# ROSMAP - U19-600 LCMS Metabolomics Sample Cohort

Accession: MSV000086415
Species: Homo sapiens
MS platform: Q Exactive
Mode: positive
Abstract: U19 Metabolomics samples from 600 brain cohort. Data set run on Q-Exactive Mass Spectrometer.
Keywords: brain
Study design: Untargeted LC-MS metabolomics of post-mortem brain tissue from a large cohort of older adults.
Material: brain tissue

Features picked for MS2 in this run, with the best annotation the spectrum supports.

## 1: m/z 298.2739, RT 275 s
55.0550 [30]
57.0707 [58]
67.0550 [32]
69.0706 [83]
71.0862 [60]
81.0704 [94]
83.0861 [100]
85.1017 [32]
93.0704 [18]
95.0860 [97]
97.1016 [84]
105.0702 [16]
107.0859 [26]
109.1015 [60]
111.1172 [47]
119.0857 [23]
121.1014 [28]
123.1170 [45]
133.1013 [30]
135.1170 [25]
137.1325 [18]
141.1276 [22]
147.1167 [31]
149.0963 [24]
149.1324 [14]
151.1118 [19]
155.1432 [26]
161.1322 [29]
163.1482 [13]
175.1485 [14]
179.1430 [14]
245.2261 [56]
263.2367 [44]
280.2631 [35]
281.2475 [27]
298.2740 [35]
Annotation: The ion is C18H36NO2+.
Fragment ions: 55.0550: C4H7+; 57.0707: C4H9+; 67.0550: C5H7+; 69.0706: C5H9+; 71.0862: C5H11+; 81.0704: C6H9+; 83.0861: C6H11+; 85.1017: C6H13+; 93.0704: C7H9+; 95.0860: C7H11+; 97.1016: C7H13+; 105.0702: C8H9+; 107.0859: C8H11+; 109.1015: C8H13+; 111.1172: C8H15+; 119.0857: C9H11+; 121.1014: C9H13+; 123.1170: C9H15+; 133.1013: C10H13+; 135.1170: C10H15+; 137.1325: C10H17+; 141.1276: C9H17O+; 147.1167: C11H15+; 149.0963: C10H13O+; 149.1324: C11H17+; 151.1118: C10H15O+; 155.1432: C10H19O+; 161.1322: C12H17+; 163.1482: C12H19+; 245.2261: C18H29+ loss of 2 H2O + NH3; 263.2367: C18H31O+ loss of H2O + NH3; 281.2475: C18H33O2+ loss of NH3; 298.2740: precursor

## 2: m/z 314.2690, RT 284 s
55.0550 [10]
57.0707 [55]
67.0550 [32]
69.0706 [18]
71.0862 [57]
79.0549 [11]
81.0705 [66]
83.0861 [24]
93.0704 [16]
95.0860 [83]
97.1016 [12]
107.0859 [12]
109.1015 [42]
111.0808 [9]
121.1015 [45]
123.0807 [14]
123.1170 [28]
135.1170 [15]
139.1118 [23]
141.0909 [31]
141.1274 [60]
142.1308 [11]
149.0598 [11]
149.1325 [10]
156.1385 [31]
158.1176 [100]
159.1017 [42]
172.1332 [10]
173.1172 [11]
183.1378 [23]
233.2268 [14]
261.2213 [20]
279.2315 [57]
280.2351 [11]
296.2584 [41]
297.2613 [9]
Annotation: The ion is C18H36NO3+.
Fragment ions: 55.0550: C4H7+; 57.0707: C4H9+; 67.0550: C5H7+; 69.0706: C5H9+; 71.0862: C5H11+; 79.0549: C6H7+; 81.0705: C6H9+; 83.0861: C6H11+; 93.0704: C7H9+; 95.0860: C7H11+; 97.1016: C7H13+; 107.0859: C8H11+; 109.1015: C8H13+; 111.0808: C7H11O+; 121.1015: C9H13+; 123.0807: C8H11O+; 123.1170: C9H15+; 135.1170: C10H15+; 139.1118: C9H15O+; 141.0909: C8H13O2+; 141.1274: C9H17O+; 149.1325: C11H17+; 156.1385: C9H18NO+; 158.1176: C8H16NO2+; 159.1017: C8H15O3+; 172.1332: C9H18NO2+; 173.1172: C9H17O3+; 183.1378: C11H19O2+; 233.2268: C17H29+ loss of CH7NO3; 261.2213: C18H29O+ loss of 2 H2O + NH3; 296.2584: C18H34NO2+ loss of H2O

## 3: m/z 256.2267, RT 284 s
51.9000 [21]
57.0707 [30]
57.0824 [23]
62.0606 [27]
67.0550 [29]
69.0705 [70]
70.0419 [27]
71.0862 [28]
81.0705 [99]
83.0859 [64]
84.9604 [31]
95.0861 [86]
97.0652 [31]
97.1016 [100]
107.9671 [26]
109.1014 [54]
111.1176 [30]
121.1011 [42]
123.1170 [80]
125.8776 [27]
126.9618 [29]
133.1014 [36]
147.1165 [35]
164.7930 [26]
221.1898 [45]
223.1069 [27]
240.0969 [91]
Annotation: The ion is C15H30NO2+.
Fragment ions: 57.0707: C4H9+; 67.0550: C5H7+; 69.0705: C5H9+; 71.0862: C5H11+; 81.0705: C6H9+; 83.0859: C6H11+; 95.0861: C7H11+; 97.0652: C6H9O+; 97.1016: C7H13+; 109.1014: C8H13+; 111.1176: C8H15+; 121.1011: C9H13+; 123.1170: C9H15+; 133.1014: C10H13+; 221.1898: C15H25O+ loss of H2O + NH3

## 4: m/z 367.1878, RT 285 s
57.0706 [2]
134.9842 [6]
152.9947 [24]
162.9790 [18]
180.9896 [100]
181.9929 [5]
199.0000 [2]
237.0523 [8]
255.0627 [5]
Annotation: Likely formula C16H31O7P ([M+H]+, ion C16H32O7P+). Class: Organic phosphonic acids and derivatives.
Fragment ions: 134.9842: C3H4O4P+; 152.9947: C3H6O5P+; 162.9790: C4H4O5P+; 180.9896: C4H6O6P+; 237.0523: C8H14O6P+; 255.0627: C8H16O7P+
Chance of each structure for C16H31O7P [M+H]+: CCCCOC(=O)CC(C(=O)O)P(=O)(OCCCC)OCCCC (in silico): 7%; CCCCOC(=O)CC(C(=O)OCCCC)P(=O)(OCC)OCC (in silico): 5%; other: 88%

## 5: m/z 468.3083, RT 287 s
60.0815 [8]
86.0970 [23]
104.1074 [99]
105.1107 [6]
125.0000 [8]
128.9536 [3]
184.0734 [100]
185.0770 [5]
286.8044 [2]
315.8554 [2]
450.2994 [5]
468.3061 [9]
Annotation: lysophosphatidylcholine; LPC 14:0; C22H46NO7P; [M+H]+. The spectrum gives chain length, not branching or attachment site.
Fragment ions: 60.0815: C3H10N+; 86.0970: C5H12N+; 104.1074: C5H14NO+; 125.0000: C2H6O4P+; 184.0734: C5H15NO4P+; 450.2994: C22H45NO6P+ loss of H2O; 468.3061: precursor

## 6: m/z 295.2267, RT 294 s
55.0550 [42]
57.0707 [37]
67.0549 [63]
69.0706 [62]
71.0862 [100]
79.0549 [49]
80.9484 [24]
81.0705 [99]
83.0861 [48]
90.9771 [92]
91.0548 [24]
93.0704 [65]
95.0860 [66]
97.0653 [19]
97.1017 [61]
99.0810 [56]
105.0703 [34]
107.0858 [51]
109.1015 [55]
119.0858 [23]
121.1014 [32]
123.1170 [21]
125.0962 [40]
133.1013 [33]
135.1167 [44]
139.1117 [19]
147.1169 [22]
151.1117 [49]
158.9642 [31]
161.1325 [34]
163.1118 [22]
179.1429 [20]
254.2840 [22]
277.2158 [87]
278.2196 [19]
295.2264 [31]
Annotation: The ion is C18H31O3+.
Fragment ions: 55.0550: C4H7+; 57.0707: C4H9+; 67.0549: C5H7+; 69.0706: C5H9+; 71.0862: C5H11+; 79.0549: C6H7+; 81.0705: C6H9+; 83.0861: C6H11+; 91.0548: C7H7+; 93.0704: C7H9+; 95.0860: C7H11+; 97.0653: C6H9O+; 97.1017: C7H13+; 99.0810: C6H11O+; 105.0703: C8H9+; 107.0858: C8H11+; 109.1015: C8H13+; 119.0858: C9H11+; 121.1014: C9H13+; 123.1170: C9H15+; 125.0962: C8H13O+; 133.1013: C10H13+; 135.1167: C10H15+; 139.1117: C9H15O+; 147.1169: C11H15+; 151.1117: C10H15O+; 161.1325: C12H17+; 163.1118: C11H15O+; 179.1429: C12H19O+; 295.2264: precursor

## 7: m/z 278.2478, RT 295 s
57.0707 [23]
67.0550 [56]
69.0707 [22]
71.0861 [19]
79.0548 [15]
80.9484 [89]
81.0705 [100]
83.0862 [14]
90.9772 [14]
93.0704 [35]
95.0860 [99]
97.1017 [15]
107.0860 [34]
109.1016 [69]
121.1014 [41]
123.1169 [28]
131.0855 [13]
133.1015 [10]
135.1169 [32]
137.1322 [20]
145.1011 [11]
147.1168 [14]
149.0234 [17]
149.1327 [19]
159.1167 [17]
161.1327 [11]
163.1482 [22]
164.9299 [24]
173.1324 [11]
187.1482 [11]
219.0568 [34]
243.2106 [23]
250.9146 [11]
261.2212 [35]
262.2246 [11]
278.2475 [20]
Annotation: The ion is C18H32NO+.
Fragment ions: 57.0707: C4H9+; 67.0550: C5H7+; 69.0707: C5H9+; 71.0861: C5H11+; 79.0548: C6H7+; 81.0705: C6H9+; 83.0862: C6H11+; 93.0704: C7H9+; 95.0860: C7H11+; 97.1017: C7H13+; 107.0860: C8H11+; 109.1016: C8H13+; 121.1014: C9H13+; 123.1169: C9H15+; 131.0855: C10H11+; 133.1015: C10H13+; 135.1169: C10H15+; 137.1322: C10H17+; 145.1011: C11H13+; 147.1168: C11H15+; 149.1327: C11H17+; 161.1327: C12H17+; 163.1482: C12H19+; 243.2106: C18H27+ loss of H2O + NH3; 261.2212: C18H29O+ loss of NH3; 278.2475: precursor

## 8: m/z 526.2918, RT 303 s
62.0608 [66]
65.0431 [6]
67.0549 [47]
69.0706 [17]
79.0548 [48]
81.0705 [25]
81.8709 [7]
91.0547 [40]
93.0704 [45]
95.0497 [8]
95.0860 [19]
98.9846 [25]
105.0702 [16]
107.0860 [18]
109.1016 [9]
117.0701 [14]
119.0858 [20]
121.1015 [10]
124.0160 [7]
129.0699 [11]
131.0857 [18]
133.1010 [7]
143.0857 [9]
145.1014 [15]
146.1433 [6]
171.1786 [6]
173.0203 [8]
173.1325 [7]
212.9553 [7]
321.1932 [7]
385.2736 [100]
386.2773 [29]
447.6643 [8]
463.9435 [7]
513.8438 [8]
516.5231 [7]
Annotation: LPE 22:6, C27H44NO7P, [M+H]+; lysophosphatidylethanolamine by its class-specific fragments. The chain is known only by its carbons and double bonds.
Fragment ions: 62.0608: C2H8NO+; 67.0549: C5H7+; 69.0706: C5H9+; 79.0548: C6H7+; 81.0705: C6H9+; 91.0547: C7H7+; 93.0704: C7H9+; 95.0497: C6H7O+; 95.0860: C7H11+; 98.9846: H4O4P+; 105.0702: C8H9+; 107.0860: C8H11+; 109.1016: C8H13+; 117.0701: C9H9+; 119.0858: C9H11+; 121.1015: C9H13+; 124.0160: C2H7NO3P+; 129.0699: C10H9+; 131.0857: C10H11+; 133.1010: C10H13+; 143.0857: C11H11+; 145.1014: C11H13+; 173.1325: C13H17+; 385.2736: C25H37O3+

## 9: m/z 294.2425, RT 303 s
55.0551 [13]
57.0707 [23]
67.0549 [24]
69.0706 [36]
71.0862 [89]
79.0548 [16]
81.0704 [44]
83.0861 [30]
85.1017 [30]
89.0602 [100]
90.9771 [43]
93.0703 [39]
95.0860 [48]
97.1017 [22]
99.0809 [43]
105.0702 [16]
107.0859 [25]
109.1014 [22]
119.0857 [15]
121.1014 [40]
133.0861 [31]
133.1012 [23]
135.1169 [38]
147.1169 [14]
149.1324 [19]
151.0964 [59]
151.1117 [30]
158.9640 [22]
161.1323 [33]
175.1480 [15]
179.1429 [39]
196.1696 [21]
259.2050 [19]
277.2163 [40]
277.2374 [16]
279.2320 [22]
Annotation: The ion is C18H32NO2+.
Fragment ions: 55.0551: C4H7+; 57.0707: C4H9+; 67.0549: C5H7+; 69.0706: C5H9+; 71.0862: C5H11+; 79.0548: C6H7+; 81.0704: C6H9+; 83.0861: C6H11+; 85.1017: C6H13+; 93.0703: C7H9+; 95.0860: C7H11+; 97.1017: C7H13+; 99.0809: C6H11O+; 105.0702: C8H9+; 107.0859: C8H11+; 109.1014: C8H13+; 119.0857: C9H11+; 121.1014: C9H13+; 133.1012: C10H13+; 135.1169: C10H15+; 147.1169: C11H15+; 149.1324: C11H17+; 151.1117: C10H15O+; 161.1323: C12H17+; 175.1480: C13H19+; 179.1429: C12H19O+; 196.1696: C12H22NO+ loss of C6H10O; 277.2163: C18H29O2+ loss of NH3

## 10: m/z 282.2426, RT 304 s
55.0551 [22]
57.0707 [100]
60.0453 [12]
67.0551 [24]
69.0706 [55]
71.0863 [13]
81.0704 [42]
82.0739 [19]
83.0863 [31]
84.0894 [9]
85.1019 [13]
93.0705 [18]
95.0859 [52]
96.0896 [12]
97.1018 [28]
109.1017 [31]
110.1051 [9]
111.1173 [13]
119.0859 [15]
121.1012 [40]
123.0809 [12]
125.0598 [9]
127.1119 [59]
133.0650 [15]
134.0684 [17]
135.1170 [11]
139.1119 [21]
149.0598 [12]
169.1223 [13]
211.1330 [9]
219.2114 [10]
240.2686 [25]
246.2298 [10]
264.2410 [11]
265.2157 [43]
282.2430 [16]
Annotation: The ion is C17H32NO2+.
Fragment ions: 55.0551: C4H7+; 57.0707: C4H9+; 67.0551: C5H7+; 69.0706: C5H9+; 71.0863: C5H11+; 81.0704: C6H9+; 83.0863: C6H11+; 85.1019: C6H13+; 93.0705: C7H9+; 95.0859: C7H11+; 97.1018: C7H13+; 109.1017: C8H13+; 111.1173: C8H15+; 119.0859: C9H11+; 121.1012: C9H13+; 123.0809: C8H11O+; 125.0598: C7H9O2+; 127.1119: C8H15O+; 133.0650: C9H9O+; 135.1170: C10H15+; 139.1119: C9H15O+; 169.1223: C10H17O2+; 219.2114: C16H27+ loss of CH5NO2; 282.2430: precursor

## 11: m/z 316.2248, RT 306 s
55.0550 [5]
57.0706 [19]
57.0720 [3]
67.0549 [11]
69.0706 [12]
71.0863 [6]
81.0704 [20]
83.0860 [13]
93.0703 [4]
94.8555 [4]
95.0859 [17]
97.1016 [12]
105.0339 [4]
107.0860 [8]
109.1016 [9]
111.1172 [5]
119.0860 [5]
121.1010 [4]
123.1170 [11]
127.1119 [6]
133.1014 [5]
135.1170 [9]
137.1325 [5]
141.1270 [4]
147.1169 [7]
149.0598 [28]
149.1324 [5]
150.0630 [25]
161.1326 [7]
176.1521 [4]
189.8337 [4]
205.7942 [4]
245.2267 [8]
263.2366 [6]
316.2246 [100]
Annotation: The ion is C18H31NNaO2+. This ion alone may not settle the call.
Fragment ions: 55.0550: C4H7+; 57.0706: C4H9+; 67.0549: C5H7+; 69.0706: C5H9+; 71.0863: C5H11+; 81.0704: C6H9+; 83.0860: C6H11+; 93.0703: C7H9+; 95.0859: C7H11+; 97.1016: C7H13+; 105.0339: C7H5O+; 107.0860: C8H11+; 109.1016: C8H13+; 111.1172: C8H15+; 119.0860: C9H11+; 121.1010: C9H13+; 123.1170: C9H15+; 127.1119: C8H15O+; 133.1014: C10H13+; 135.1170: C10H15+; 137.1325: C10H17+; 141.1270: C9H17O+; 147.1169: C11H15+; 149.0598: C9H9O2+; 149.1324: C11H17+; 161.1326: C12H17+; 245.2267: C18H29+ loss of H2NNaO2; 263.2366: C18H31O+ loss of NNaO; 316.2246: precursor

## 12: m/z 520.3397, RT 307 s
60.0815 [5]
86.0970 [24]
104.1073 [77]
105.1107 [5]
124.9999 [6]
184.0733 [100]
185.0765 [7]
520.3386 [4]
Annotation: lysophosphatidylcholine; LPC 18:2; C26H50NO7P; [M+H]+.
Fragment ions: 60.0815: C3H10N+; 86.0970: C5H12N+; 104.1073: C5H14NO+; 124.9999: C2H6O4P+; 184.0733: C5H15NO4P+; 520.3386: precursor
